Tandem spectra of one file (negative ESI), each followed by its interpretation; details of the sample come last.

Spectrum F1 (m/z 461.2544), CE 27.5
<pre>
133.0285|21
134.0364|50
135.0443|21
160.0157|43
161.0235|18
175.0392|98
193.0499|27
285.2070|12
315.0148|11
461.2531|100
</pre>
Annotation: Not annotated.

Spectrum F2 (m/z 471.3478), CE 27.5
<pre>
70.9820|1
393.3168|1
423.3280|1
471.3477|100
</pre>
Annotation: Composition C30H47O4-; not identified further. (p = 0.97).
Peaks:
- 471.3477: C30H47O4- (precursor)
- 423.3280: C29H43O2- loss of CH4O2
- 393.3168: C28H41O- loss of C2H6O3

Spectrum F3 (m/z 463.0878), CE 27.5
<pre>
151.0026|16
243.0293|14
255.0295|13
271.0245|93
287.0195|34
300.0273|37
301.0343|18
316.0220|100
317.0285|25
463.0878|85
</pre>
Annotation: Putatively Myricitrin (C21H20O12, [M-H]-): CC1OC(Oc2c(-c3cc(O)c(O)c(O)c3)oc3cc(O)cc(O)c3c2=O)C(O)C(O)C1O Stereochemistry is not determined.
Peaks:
- 463.0878: C21H19O12- (precursor)
- 316.0220: C15H8O8-•
- 300.0273: C15H8O7-•
- 243.0293: C13H7O5-

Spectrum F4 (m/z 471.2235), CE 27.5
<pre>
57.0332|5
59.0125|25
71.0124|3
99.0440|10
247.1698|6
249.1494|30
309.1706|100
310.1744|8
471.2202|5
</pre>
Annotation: Ion C23H35O10-, likely [M-H]- of C23H36O10; structure open. (p = 0.97).
Peaks:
- 471.2202: C23H35O10- (precursor)
- 309.1706: C17H25O5- loss of C6H10O5
- 249.1494: C15H21O3-
- 247.1698: C16H23O2-

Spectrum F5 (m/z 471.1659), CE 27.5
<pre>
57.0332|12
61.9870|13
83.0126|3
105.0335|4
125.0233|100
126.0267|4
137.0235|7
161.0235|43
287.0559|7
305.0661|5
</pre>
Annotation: Unknown.

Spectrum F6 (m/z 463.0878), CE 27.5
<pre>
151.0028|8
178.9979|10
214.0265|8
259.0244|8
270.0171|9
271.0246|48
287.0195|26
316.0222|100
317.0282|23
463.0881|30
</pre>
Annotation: [M-H]-, C21H20O12, CC1OC(Oc2c(-c3cc(O)c(O)c(O)c3)oc3cc(O)cc(O)c3c2=O)C(O)C(O)C1O, Myricitrin [level 2] Regioisomers cannot be ruled out by MS2. Belongs to Phenylpropanoids and polyketides / Flavonoids.
Peaks:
- 463.0881: C21H19O12- (precursor)
- 316.0222: C15H8O8-•
- 259.0244: C13H7O6-

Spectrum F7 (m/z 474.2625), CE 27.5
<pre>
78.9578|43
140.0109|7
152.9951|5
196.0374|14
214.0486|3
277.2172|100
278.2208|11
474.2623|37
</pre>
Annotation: lysophosphatidylethanolamine; LPE 18:3; C23H42NO7P; [M-H]-.
Peaks:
- 474.2623: C23H41NO7P- (precursor)
- 277.2172: C18H29O2- loss of C5H12NO5P
- 196.0374: C5H11NO5P-
- 152.9951: C3H6O5P-

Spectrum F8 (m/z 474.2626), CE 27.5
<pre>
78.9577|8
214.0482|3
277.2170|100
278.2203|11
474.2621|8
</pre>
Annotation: Lipid: LPE 18:3 (C23H42NO7P, [M-H]-). The chain is known only by its carbons and double bonds.
Peaks:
- 474.2621: C23H41NO7P- (precursor)
- 277.2170: C18H29O2- loss of C5H12NO5P

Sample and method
Species named by the depositors: Morella rubra
MS platform: Q Exactive
Title: Reference metabolome of Morella rubra, several tissues, redundant spectra removed
